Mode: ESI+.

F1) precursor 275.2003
81.0700:70 [C6H9+ loss of C12H18O2], 88.0757:63, 93.0700:52 [C7H9+ loss of C11H18O2], 95.0855:89 [C7H11+ loss of C11H16O2], 105.0700:79 [C8H9+ loss of C10H18O2], 119.0858:84 [C9H11+ loss of C9H16O2], 121.1015:56 [C9H13+ loss of C9H14O2], 133.1016:75 [C10H13+ loss of C8H14O2], 147.1169:61 [C11H15+ loss of C7H12O2], 275.2007:100 [C18H27O2+ precursor]
Call: The ion is C18H27O2+. (p = 1.00). RT 4.6 min.

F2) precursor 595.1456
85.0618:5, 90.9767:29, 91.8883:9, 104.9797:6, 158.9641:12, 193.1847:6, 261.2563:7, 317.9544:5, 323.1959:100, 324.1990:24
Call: No annotation. RT 6.4 min.

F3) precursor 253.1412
87.0443:12 [C4H7O2+ loss of C8H15NaO2], 107.0857:8 [C8H11+ loss of C4H11NaO4], 109.0649:9 [C7H9O+ loss of C5H13NaO3], 109.1014:17 [C8H13+ loss of C4H9NaO4], 123.0805:11 [C8H11O+ loss of C4H11NaO3], 133.1014:9 [C10H13+ loss of C2H9NaO4], 137.0963:19 [C9H13O+ loss of C3H9NaO3], 198.0812:17, 235.1320:11, 253.1411:100 [C12H22NaO4+ precursor]
Call: Likely formula C12H22O4 ([M+Na]+, ion C12H22NaO4+). Another ion of the same compound would help confirm this. (p = 0.93). RT 3.9 min.

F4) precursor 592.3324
83.0856:8 [C6H11+], 124.0760:8, 125.0962:14 [C8H13O+], 180.1021:100 [C10H14NO2+], 189.1126:8 [C9H17O4+], 213.1122:16 [C11H17O4+], 227.1280:33 [C12H19O4+], 303.1702:51, 344.1724:8, 387.2008:12 [C19H31O8+]
Call: The ion is C28H50NO12+. (p = 0.98). RT 4.5 min.

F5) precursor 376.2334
59.0496:100 [C3H7O+], 83.0494:15 [C5H7O+], 83.0856:28 [C6H11+], 97.0652:16 [C6H9O+], 99.0443:22 [C5H7O2+], 107.0857:17 [C8H11+], 111.0808:18 [C7H11O+], 123.0807:14 [C8H11O+], 125.0965:18 [C8H13O+], 143.1074:14 [C8H15O2+]
Call: The ion is C18H34NO7+. (p = 1.00). RT 3.5 min.

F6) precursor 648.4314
57.0704:15 [C4H9+], 71.0857:30 [C5H11+], 85.1013:13 [C6H13+], 87.0441:55 [C4H7O2+], 89.0597:18 [C4H9O2+], 103.0390:100 [C4H7O3+], 121.0650:13 [C8H9O+], 131.0705:13 [C6H11O3+], 247.2056:13 [C17H27O+], 291.2315:10 [C19H31O2+]
Call: Likely formula C33H58O11 ([M+NH4]+, ion C33H62NO11+). Likely class: Phenol ethers. (p = 0.97). RT 5.8 min.
Candidates for C33H58O11 [M+NH4]+, with the chance of each: CCCCCCCCCc1ccc(OCCOCCOCCOCCOCCOCCOCCOCCOCC(=O)O)cc1 (in silico): 0.11; CCC(C)CCC(CC)c1ccc(OCCOCCOCCOCCOCCOCCOCCOCCOCC(=O)O)cc1: 0.05; something else: 0.84

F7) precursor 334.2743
58.0657:14 [C3H8N+], 69.0702:8 [C5H9+], 81.0702:10 [C6H9+], 91.0542:47 [C7H7+], 95.0857:10 [C7H11+], 97.0649:19 [C6H9O+], 113.0600:11 [C6H9O2+], 235.1695:8 [C15H23O2+ loss of C6H13N], 242.2112:17 [C14H28NO2+ loss of C7H8], 334.2741:100 [C21H36NO2+ precursor]
Call: Best ion formula, uncertain: C21H36NO2+. (p = 0.80). RT 3.8 min.

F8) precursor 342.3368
69.0702:11 [C5H9+], 86.0965:14 [C5H12N+], 104.1071:100 [C5H14NO+], 105.1105:5, 342.3369:16 [C21H44NO2+ precursor]
Call: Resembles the [M+H]+ spectrum of Palmitoylethanolamide (CCCCCCCCCCCCCCCC(=O)NCCO, m/z 300.2897); the precursor differs by +C3H6. Ion C21H44NO2+, neutral C21H43NO2. Reads as C3H6 more (longer chain). Treat the relationship as a lead only. RT 6.7 min.

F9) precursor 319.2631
67.0545:82 [C5H7+], 79.0544:41 [C6H7+], 81.0700:100 [C6H9+], 93.0699:66 [C7H9+], 95.0855:91 [C7H11+], 109.1013:53 [C8H13+], 113.0598:65 [C6H9O2+], 119.0858:37 [C9H11+], 121.1013:39 [C9H13+ loss of C12H22O2], 133.1016:37 [C10H13+ loss of C11H22O2]
Call: The ion is C21H35O2+. (p = 1.00). RT 5.0 min.

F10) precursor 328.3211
69.0702:17 [C5H9+], 83.0856:7 [C6H11+], 86.0965:12 [C5H12N+], 95.0855:8 [C7H11+], 104.1071:100 [C5H14NO+], 105.1106:6, 109.1013:9 [C8H13+], 123.1170:7 [C9H15+], 311.2949:6 [C20H39O2+ loss of NH3], 328.3212:11 [C20H42NO2+ precursor]
Call: Likely formula C20H41NO2 ([M+H]+, ion C20H42NO2+). (p = 0.95). RT 6.4 min.

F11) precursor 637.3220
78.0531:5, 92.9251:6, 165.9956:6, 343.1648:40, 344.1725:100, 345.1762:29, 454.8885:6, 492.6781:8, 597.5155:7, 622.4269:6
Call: Not annotated. RT 3.2 min.

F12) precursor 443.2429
67.0545:16 [C5H7+], 81.0336:17 [C5H5O+], 95.0491:100 [C6H7O+], 99.0441:17 [C5H7O2+], 107.0857:15 [C8H11+], 121.1013:15 [C9H13+], 145.0649:15 [C10H9O+], 185.0965:16 [C13H13O+], 389.2118:21 [C26H29O3+ loss of 3 H2O], 407.2213:17 [C26H31O4+ loss of 2 H2O]
Call: The ion is C26H35O6+. (p = 1.00). RT 3.9 min.

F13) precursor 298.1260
97.0108:11 [C5H5S+], 123.0264:56 [C7H7S+ loss of C11H13NO], 124.0343:24 [C7H8S+•], 154.0684:16 [C8H12NS+ loss of C10H8O], 155.0764:14, 155.0855:15 [C12H11+ loss of C6H9NOS], 157.0648:47 [C11H9O+ loss of C7H11NS], 183.0808:100 [C13H11O+ loss of C5H9NS], 267.0838:24 [C17H15OS+ loss of CH5N], 298.1261:55 [C18H20NOS+ precursor]
Call: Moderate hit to Duloxetine, CNCCC(Oc1cccc2ccccc12)c1cccs1; C18H19NOS as [M+H]+. The formula is firmer than the structure. RT 3.7 min.

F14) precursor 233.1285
97.0649:3 [C6H9O+ loss of C7H8N2O], 150.0914:6 [C9H12NO+ loss of C4H5NO], 163.0865:3 [C9H11N2O+ loss of C4H6O], 164.9208:3, 164.9303:3, 174.0915:4 [C11H12NO+ loss of C2H5NO], 191.1183:18 [C11H15N2O+ loss of C2H2O], 192.1024:7 [C11H14NO2+ loss of C2H3N], 215.1178:2 [C13H15N2O+ loss of H2O], 233.1285:100 [C13H17N2O2+ precursor]
Call: The ion is C13H17N2O2+. (p = 0.99). RT 4.4 min.

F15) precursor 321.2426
81.0700:41 [C6H9+], 95.0856:50 [C7H11+], 99.0442:29 [C5H7O2+], 107.0855:28 [C8H11+], 109.1012:28 [C8H13+], 121.1014:50 [C9H13+], 135.1172:32 [C10H15+ loss of C10H18O3], 191.1797:100 [C14H23+ loss of C6H10O3], 199.1697:47, 303.2315:57 [C20H31O2+ loss of H2O]
Call: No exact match. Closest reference: FA 20:3 ([M+H-H2O]+ 289.2526), shifted by +31.9898 (+O2). Ion formula C20H33O3+. The scaffold is a hypothesis. RT 4.6 min.

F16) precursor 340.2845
60.0448:26 [C2H6NO+], 69.0702:17 [C5H9+], 81.0700:5 [C6H9+], 83.0856:13 [C6H11+], 95.0856:6 [C7H11+], 97.1012:12 [C7H13+], 109.1013:7 [C8H13+], 280.2637:9 [C18H34NO+ loss of C2H4O2], 298.2739:12 [C18H36NO2+ loss of C2H2O], 340.2845:100 [C20H38NO3+ precursor]
Call: The ion is C20H38NO3+. (p = 1.00). RT 6.1 min.

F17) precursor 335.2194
69.0702:9 [C5H9+], 80.9480:17, 90.9766:14, 91.8898:14, 97.0648:17 [C6H9O+], 101.0599:11 [C5H9O2+], 113.0599:11 [C6H9O2+], 115.0755:10 [C6H11O2+], 123.0807:11 [C8H11O+], 335.2192:100 [C18H32NaO4+ precursor]
Call: The ion is C18H32NaO4+. Another ion of the same compound would help confirm this. (p = 0.97). RT 5.6 min.

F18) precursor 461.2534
59.0496:25 [C3H7O+], 67.0546:14 [C5H7+], 81.0336:18 [C5H5O+], 95.0491:100 [C6H7O+], 99.0441:21 [C5H7O2+], 107.0856:13 [C8H11+], 173.0964:13 [C12H13O+], 185.0964:14 [C13H13O+], 389.2111:22 [C26H29O3+ loss of H8O4], 407.2216:26 [C26H31O4+ loss of 3 H2O]
Call: Likely formula C26H36O7 ([M+H]+, ion C26H37O7+). (p = 0.95). RT 3.9 min.

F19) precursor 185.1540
69.0702:58 [C5H9+ loss of C6H12O2], 83.0856:73 [C6H11+ loss of C5H10O2], 84.9598:32, 93.0699:43 [C7H9+ loss of C4H12O2], 97.0649:28 [C6H9O+ loss of C5H12O], 107.0856:40 [C8H11+ loss of C3H10O2], 111.0805:25 [C7H11O+ loss of C4H10O], 121.1013:29 [C9H13+ loss of C2H8O2], 149.1326:100 [C11H17+ loss of 2 H2O], 167.1431:41 [C11H19O+ loss of H2O]
Call: The ion is C11H21O2+. (p = 1.00). RT 3.9 min.

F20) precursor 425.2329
81.0336:18 [C5H5O+], 95.0491:54 [C6H7O+], 143.0858:34 [C11H11+], 159.0805:37 [C11H11O+], 173.0965:29 [C12H13O+], 185.0964:100 [C13H13O+], 199.1123:15 [C14H15O+], 219.1381:18 [C14H19O2+], 253.1222:62 [C17H17O2+ loss of C9H16O3], 347.1639:37 [C23H23O3+ loss of C3H10O2]
Call: The ion is C26H33O5+. (p = 0.96). RT 3.9 min.

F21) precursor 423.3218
81.0701:31 [C6H9+], 90.9767:31, 114.0916:100 [C6H12NO+], 115.0868:47 [C5H11N2O+], 131.1181:78 [C6H15N2O+], 157.0971:51 [C7H13N2O2+], 229.1951:31 [C17H25+ loss of C7H18N2O4], 257.1901:73, 405.3109:67 [C24H41N2O3+ loss of H2O], 406.3155:22
Call: Likely formula C24H42N2O4 ([M+H]+, ion C24H43N2O4+). (p = 0.86). RT 4.2 min.

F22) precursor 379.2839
67.0546:53 [C5H7+], 81.0336:25, 81.0700:100 [C6H9+], 93.0699:24 [C7H9+], 95.0856:81 [C7H11+], 109.1013:48 [C8H13+], 113.0597:25, 121.1015:29 [C9H13+], 145.1014:26 [C11H13+], 301.2525:33
Call: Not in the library, but it fragments like MG 18:3 offset by +26.0157 = +C2H2. Likely C23H38O4, observed as [M+H]+. The formula is firmer than the structure. RT 5.5 min.

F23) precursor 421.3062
67.0545:30 [C5H7+], 81.0700:31 [C6H9+], 90.9767:28, 114.0915:90 [C6H12NO+], 131.1181:51 [C6H15N2O+], 147.0807:36 [C10H11O+], 175.0758:31 [C11H11O2+], 255.1745:28, 403.2952:100 [C24H39N2O3+ loss of H2O], 404.2989:30
Call: Likely formula C24H40N2O4 ([M+H]+, ion C24H41N2O4+). (p = 0.80). RT 4.6 min.

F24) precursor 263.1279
149.0599:3, 161.0598:13 [C10H9O2+ loss of C5H10O2], 191.0706:5 [C11H11O3+ loss of C4H8O], 203.1071:100 [C13H15O2+ loss of C2H4O2], 204.1102:16, 245.1169:4, 263.1274:3 [C15H19O4+ precursor]
Call: The ion is C15H19O4+. (p = 1.00). RT 3.3 min.

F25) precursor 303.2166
93.0699:12 [C7H9+], 107.0856:12 [C8H11+ loss of C8H20O5], 121.1014:28 [C9H13+ loss of C7H18O5], 133.1014:9 [C10H13+ loss of C6H18O5], 135.1171:11 [C10H15+ loss of C6H16O5], 213.1639:10 [C16H21+ loss of H10O5], 231.1743:10 [C16H23O+ loss of H8O4], 249.1849:100 [C16H25O2+ loss of 3 H2O], 250.1883:19, 267.1955:9 [C16H27O3+ loss of 2 H2O]
Call: Level 3: related to the [M+H]+ ion of 13,14-dihydro Prostaglandin F1-alpha, CCCCCC(O)CCC1C(O)CC(O)C1CCCCCCC(=O)O, with -C4H8 (-56.0626 Da). So [M+H]+ of C16H30O5. Treat the relationship as a lead only. RT 3.9 min.

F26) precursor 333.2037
69.0702:6 [C5H9+], 83.0857:5 [C6H11+], 90.9767:7, 97.0648:11 [C6H9O+], 111.0442:6 [C6H7O2+], 123.0805:5 [C8H11O+], 128.9536:23, 149.0599:100 [C9H9O2+ loss of C9H21NaO2], 150.0631:30, 333.2039:43 [C18H30NaO4+ precursor]
Call: The ion is C18H30NaO4+. Another ion of the same compound would help confirm this. (p = 0.93). RT 5.3 min.

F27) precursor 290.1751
55.0547:5, 69.0701:5 [C5H9+], 86.0965:100 [C5H12N+], 87.0998:9, 109.0651:5, 112.0757:7 [C6H10NO+ loss of C11H14O2], 161.0598:11 [C10H9O2+ loss of C7H15NO], 168.1381:8 [C10H18NO+ loss of C7H6O2], 169.0860:12, 290.1751:56 [C17H24NO3+ precursor]
Call: Level 3: C17H23NO3 | [M+H]+ | Tetrahydropiperine or isomer | O=C(CCCCc1ccc2c(c1)OCO2)N1CCCCC1. RT 4.7 min.

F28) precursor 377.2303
59.0496:5 [C3H7O+], 81.0700:6 [C6H9+], 125.0964:7 [C8H13O+], 139.0369:10 [C5H8NaO3+], 153.0909:5 [C9H13O2+], 189.1129:5 [C9H17O4+ loss of C11H17NaO], 261.1822:26 [C15H26NaO2+ loss of C5H8O3], 262.1861:5, 359.2194:5 [C20H32NaO4+ loss of H2O], 377.2298:100 [C20H34NaO5+ precursor]
Call: Likely formula C20H34O5 ([M+Na]+, ion C20H34NaO5+). (p = 0.93). RT 3.7 min.

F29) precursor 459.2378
67.0546:11 [C5H7+], 81.0336:11 [C5H5O+], 95.0491:100 [C6H7O+], 185.0964:7 [C13H13O+], 305.1746:8 [C18H25O4+ loss of C8H10O3], 339.1956:11 [C22H27O3+ loss of C4H8O4], 381.2060:24 [C24H29O4+ loss of C2H6O3], 399.2166:32 [C24H31O5+ loss of C2H4O2], 400.2200:8, 459.2380:11 [C26H35O7+ precursor]
Call: The ion is C26H35O7+. (p = 1.00). RT 3.8 min.

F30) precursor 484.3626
81.0701:9 [C6H9+], 89.0598:7, 101.0599:11, 147.1173:8 [C11H15+], 159.1171:13 [C12H15+], 213.1642:11 [C16H21+], 241.1949:7 [C18H25+], 413.3051:100 [C27H41O3+ loss of H9NO3], 414.3105:18, 431.3164:33 [C27H43O4+ loss of 2 H2O + NH3]
Call: Level 3: related to the [M+NH4]+ ion of trihydroxycholestanoic acid, CC(CCCC(C)C1CCC2C3C(O)CC4CC(O)CCC4(C)C3CC(O)C12C)C(=O)O, with +O (+15.9949 Da). So [M+NH4]+ of C27H46O6. The scaffold is a hypothesis. RT 4.5 min.

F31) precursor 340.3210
57.0704:10 [C4H9+], 71.0859:9 [C5H11+], 84.0809:9 [C5H10N+], 95.0856:7 [C7H11+], 102.0914:100 [C5H12NO+], 103.0947:7, 147.0034:7, 205.0454:9, 209.0789:9, 340.3213:21 [C21H42NO2+ precursor]
Call: The ion is C21H42NO2+. (p = 1.00). RT 7.1 min.

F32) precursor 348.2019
97.0647:29 [C6H9O+], 97.1012:36 [C7H13+], 125.0599:48 [C7H9O2+], 125.0963:53 [C8H13O+], 148.0757:26, 171.1018:32 [C9H15O3+ loss of C7H15NO4], 189.1123:51 [C9H17O4+ loss of C7H13NO3], 295.1542:51 [C16H23O5+ loss of 2 H2O + NH3], 313.1646:100 [C16H25O6+ loss of H2O + NH3], 314.1682:22
Call: The ion is C16H30NO7+. (p = 0.99). RT 3.5 min.

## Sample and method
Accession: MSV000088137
